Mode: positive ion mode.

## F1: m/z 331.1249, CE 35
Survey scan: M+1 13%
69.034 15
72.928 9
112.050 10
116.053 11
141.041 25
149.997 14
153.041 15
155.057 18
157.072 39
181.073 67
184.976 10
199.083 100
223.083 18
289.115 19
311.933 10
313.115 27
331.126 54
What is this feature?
C12H19N4O7+; most likely C12H18N4O7 as [M+H]+. No structure assigned. (p = 0.95). RT 2.7 min.
Peaks:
69.034: C4H5O+
112.050: C4H6N3O+
141.041: C4H5N4O2+
157.072: C5H9N4O2+
181.073: C7H9N4O2+
199.083: C7H11N4O3+
289.115: C10H17N4O6+
313.115: C12H17N4O6+
331.126: C12H19N4O7+ (precursor)

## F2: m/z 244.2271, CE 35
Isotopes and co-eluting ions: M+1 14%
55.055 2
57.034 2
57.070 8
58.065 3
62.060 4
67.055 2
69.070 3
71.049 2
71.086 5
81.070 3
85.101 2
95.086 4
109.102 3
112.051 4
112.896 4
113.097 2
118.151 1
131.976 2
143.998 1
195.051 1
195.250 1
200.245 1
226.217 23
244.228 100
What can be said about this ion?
C14H30NO2+; most likely C14H29NO2 as [M+H]+. No structure assigned. (p = 0.83). RT 3.2 min.
Peaks:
55.055: C4H7+
57.034: C3H5O+
57.070: C4H9+
58.065: C3H8N+
62.060: C2H8NO+
67.055: C5H7+
69.070: C5H9+
71.049: C4H7O+
71.086: C5H11+
81.070: C6H9+
85.101: C6H13+
95.086: C7H11+
109.102: C8H13+
113.097: C7H13O+
226.217: C14H28NO+
244.228: C14H30NO2+ (precursor)

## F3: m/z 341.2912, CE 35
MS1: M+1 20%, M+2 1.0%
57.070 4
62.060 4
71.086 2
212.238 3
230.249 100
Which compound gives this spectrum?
Formula only (level 4): C18H36N4O2, [M+H]+. RT 3.2 min.
Peaks:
57.070: C4H9+
230.249: C14H32NO+

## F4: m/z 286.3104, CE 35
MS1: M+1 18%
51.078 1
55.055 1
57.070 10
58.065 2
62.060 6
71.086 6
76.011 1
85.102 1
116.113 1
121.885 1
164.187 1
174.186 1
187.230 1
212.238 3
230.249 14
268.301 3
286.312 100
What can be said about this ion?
C18H40NO+; most likely C18H39NO as [M+H]+. No structure assigned. Class: Organonitrogen compounds. (p = 0.90). RT 1.4 min.
Peaks:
55.055: C4H7+
57.070: C4H9+
58.065: C3H8N+
62.060: C2H8NO+
71.086: C5H11+
85.102: C6H13+
174.186: C10H24NO+
212.238: C14H30N+
230.249: C14H32NO+
268.301: C18H38N+
286.312: C18H40NO+ (precursor)

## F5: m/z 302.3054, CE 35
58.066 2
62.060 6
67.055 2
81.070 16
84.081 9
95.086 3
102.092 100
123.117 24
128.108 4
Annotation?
Ion formula C18H40NO2+; adduct and structure open. (p = 1.00). RT 3.0 min.
Peaks:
81.070: C6H9+
123.117: C9H15+

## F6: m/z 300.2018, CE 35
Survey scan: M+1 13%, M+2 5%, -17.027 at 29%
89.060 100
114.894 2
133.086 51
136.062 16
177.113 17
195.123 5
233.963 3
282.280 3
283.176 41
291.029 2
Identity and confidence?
Hexaethylene glycol, OCCOCCOCCOCCOCCOCCO; C12H26O7, [M+NH4]+. No standard was run. Class: Organooxygen compounds. (p = 0.93). RT 1.5 min.
Candidates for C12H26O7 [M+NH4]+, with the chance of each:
Hexaethylene glycol, OCCOCCOCCOCCOCCOCCO: 93%
none of these: 7%
Peaks:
89.060: C4H9O2+ (*CCOCCO)
133.086: C6H13O3+ (*CCOCCOCCO)
195.123: C8H19O5+ (*OCCOCCOCCOCCO)
283.176: C12H27O7+

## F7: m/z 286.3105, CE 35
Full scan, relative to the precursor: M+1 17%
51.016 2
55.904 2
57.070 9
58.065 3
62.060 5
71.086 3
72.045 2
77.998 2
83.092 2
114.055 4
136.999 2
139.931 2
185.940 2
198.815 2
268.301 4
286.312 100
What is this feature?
Ion formula C18H40NO+; adduct and structure open. (p = 0.98). RT 3.0 min.
Peaks:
57.070: C4H9+
58.065: C3H8N+
62.060: C2H8NO+
71.086: C5H11+
268.301: C18H38N+
286.312: C18H40NO+ (precursor)

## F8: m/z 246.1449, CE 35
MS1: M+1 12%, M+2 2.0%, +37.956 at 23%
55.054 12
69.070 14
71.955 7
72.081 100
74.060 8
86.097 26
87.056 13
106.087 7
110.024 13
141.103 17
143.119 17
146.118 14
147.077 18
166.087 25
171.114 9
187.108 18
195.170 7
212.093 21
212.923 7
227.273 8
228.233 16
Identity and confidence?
C10H20N3O4+; most likely C10H19N3O4 as [M+H]+. No structure assigned. Class: Carboxylic acids and derivatives. (p = 0.96). RT 3.1 min.
Peaks:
55.054: C4H7+
69.070: C5H9+
72.081: C4H10N+
74.060: C3H8NO+
86.097: C5H12N+
87.056: C3H7N2O+
106.087: C4H12NO2+
110.024: C5H4NO2+
141.103: C7H13N2O+
143.119: C7H15N2O+
146.118: C7H16NO2+
147.077: C5H11N2O3+
166.087: C9H12NO2+
171.114: C8H15N2O2+
187.108: C8H15N2O3+

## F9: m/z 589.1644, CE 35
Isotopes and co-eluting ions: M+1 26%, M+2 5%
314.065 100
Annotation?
Ion formula C22H34KN2O14+; adduct and structure open. This ion alone may not settle the call. (p = 0.92). RT 2.8 min.
Peaks:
314.065: C11H17KNO7+

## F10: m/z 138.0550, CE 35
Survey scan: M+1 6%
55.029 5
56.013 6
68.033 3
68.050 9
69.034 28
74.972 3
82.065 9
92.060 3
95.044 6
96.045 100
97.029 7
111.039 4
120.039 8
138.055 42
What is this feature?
Ion formula C7H8NO2+; adduct and structure open. May be an in-source fragment. (p = 1.00). RT 2.9 min.
Peaks:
56.013: C2H2NO+
68.050: C4H6N+
69.034: C4H5O+
82.065: C5H8N+
96.045: C5H6NO+
97.029: C5H5O2+
138.055: C7H8NO2+ (precursor)

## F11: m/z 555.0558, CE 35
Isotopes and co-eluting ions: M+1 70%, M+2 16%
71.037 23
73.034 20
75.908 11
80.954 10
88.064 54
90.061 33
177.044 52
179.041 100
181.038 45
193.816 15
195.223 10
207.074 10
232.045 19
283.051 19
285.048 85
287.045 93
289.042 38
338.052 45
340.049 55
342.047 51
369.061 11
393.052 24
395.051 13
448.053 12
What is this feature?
No annotation. RT 2.3 min.

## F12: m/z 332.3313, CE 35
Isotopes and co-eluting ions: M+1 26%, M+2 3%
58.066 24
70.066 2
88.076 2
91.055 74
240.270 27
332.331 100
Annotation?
Ion formula C23H42N+; adduct and structure open. Class: Benzene and substituted derivatives. (p = 1.00). RT 1.4 min.
Peaks:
58.066: C3H8N+
91.055: C7H7+
240.270: C16H34N+
332.331: C23H42N+ (precursor)

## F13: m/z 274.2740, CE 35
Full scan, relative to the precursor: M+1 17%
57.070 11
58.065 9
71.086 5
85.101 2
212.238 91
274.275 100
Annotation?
Ion formula C16H36NO2+; adduct and structure open. (p = 1.00). RT 3.1 min.
Peaks:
57.070: C4H9+
58.065: C3H8N+
71.086: C5H11+
212.238: C14H30N+
274.275: C16H36NO2+ (precursor)

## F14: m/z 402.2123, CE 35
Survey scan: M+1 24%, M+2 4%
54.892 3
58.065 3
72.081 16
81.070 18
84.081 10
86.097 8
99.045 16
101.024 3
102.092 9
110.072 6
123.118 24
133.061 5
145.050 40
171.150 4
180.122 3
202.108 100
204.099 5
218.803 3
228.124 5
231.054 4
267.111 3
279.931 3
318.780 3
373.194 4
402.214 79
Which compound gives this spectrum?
C19H32NO8+; most likely C19H31NO8 as [M+H]+. No structure assigned. Class: Carboxylic acids and derivatives. (p = 0.93). RT 3.0 min.
Candidates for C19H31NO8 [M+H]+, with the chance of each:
CC1(C)CC(OC(=O)CCC(=O)O)CC(C)(C)N1CCOC(=O)CCC(=O)O (in silico): 22%
none of these: 78%
Peaks:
72.081: C4H10N+
81.070: C6H9+
84.081: C5H10N+
86.097: C5H12N+
99.045: C5H7O2+
102.092: C5H12NO+
123.118: C9H15+
145.050: C6H9O4+
202.108: C9H16NO4+
228.124: C11H18NO4+
402.214: C19H32NO8+ (precursor)

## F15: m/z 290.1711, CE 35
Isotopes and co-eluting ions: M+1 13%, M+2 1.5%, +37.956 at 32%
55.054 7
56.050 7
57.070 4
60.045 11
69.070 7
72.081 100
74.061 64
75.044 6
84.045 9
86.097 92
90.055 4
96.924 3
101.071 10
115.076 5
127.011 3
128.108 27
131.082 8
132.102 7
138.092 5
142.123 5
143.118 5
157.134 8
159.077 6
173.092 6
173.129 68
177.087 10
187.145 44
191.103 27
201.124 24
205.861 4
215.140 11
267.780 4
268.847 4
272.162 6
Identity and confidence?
C12H24N3O5+; most likely C12H23N3O5 as [M+H]+. No structure assigned. (p = 0.94). RT 3.0 min.
Candidates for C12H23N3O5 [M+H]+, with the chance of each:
Gly-Thr-Ile, CCC(C)C(NC(=O)C(NC(=O)CN)C(C)O)C(=O)O: 8%
Ser-Ala-Ile, CCC(C)C(NC(=O)C(C)NC(=O)C(N)CO)C(=O)O: 4%
Gly-Ile-Thr, CCC(C)C(NC(=O)CN)C(=O)NC(C(=O)O)C(C)O: 4%
none of these: 84%
Peaks:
55.054: C4H7+
56.050: C3H6N+
57.070: C4H9+
60.045: C2H6NO+
69.070: C5H9+
72.081: C4H10N+
74.061: C3H8NO+
75.044: C3H7O2+
84.045: C4H6NO+
86.097: C5H12N+
101.071: C4H9N2O+
115.076: C6H11O2+
128.108: C7H14NO+
131.082: C5H11N2O2+
132.102: C6H14NO2+
138.092: C8H12NO+
142.123: C8H16NO+
143.118: C7H15N2O+
157.134: C8H17N2O+
159.077: C6H11N2O3+
173.092: C7H13N2O3+
173.129: C8H17N2O2+
177.087: C6H13N2O4+
187.145: C9H19N2O2+
191.103: C7H15N2O4+
201.124: C9H17N2O3+
215.140: C10H19N2O3+
272.162: C12H22N3O4+

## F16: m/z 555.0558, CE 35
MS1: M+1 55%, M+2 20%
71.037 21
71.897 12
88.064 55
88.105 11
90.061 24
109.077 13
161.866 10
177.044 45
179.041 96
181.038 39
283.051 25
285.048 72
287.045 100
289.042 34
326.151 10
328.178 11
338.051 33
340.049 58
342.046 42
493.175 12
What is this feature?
Not annotated. RT 2.2 min.

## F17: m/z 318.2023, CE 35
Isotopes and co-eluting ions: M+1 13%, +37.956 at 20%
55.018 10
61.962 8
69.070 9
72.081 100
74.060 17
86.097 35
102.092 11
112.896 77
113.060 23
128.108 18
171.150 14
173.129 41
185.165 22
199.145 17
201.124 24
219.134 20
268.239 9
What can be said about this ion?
C14H28N3O5+; most likely C14H27N3O5 as [M+H]+. No structure assigned. Class: Polypeptides. (p = 0.98). RT 2.9 min.
Peaks:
55.018: C3H3O+
69.070: C5H9+
72.081: C4H10N+
74.060: C3H8NO+
86.097: C5H12N+
102.092: C5H12NO+
113.060: C6H9O2+
128.108: C7H14NO+
171.150: C9H19N2O+
173.129: C8H17N2O2+
185.165: C10H21N2O+
199.145: C10H19N2O2+
201.124: C9H17N2O3+
219.134: C9H19N2O4+

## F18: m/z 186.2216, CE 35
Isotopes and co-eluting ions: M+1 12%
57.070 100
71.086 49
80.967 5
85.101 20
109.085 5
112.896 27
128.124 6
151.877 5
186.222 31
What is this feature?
Ion formula C12H28N+; adduct and structure open. Class: Organonitrogen compounds. (p = 1.00). RT 3.2 min.
Peaks:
57.070: C4H9+
71.086: C5H11+
85.101: C6H13+
186.222: C12H28N+ (precursor)

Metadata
Species: Vibrio cholerae
Instrument: Thermo Fusion Orbitrap
Method: hilic pos
Material: bacterial cells
Strain: N16961 background
Sample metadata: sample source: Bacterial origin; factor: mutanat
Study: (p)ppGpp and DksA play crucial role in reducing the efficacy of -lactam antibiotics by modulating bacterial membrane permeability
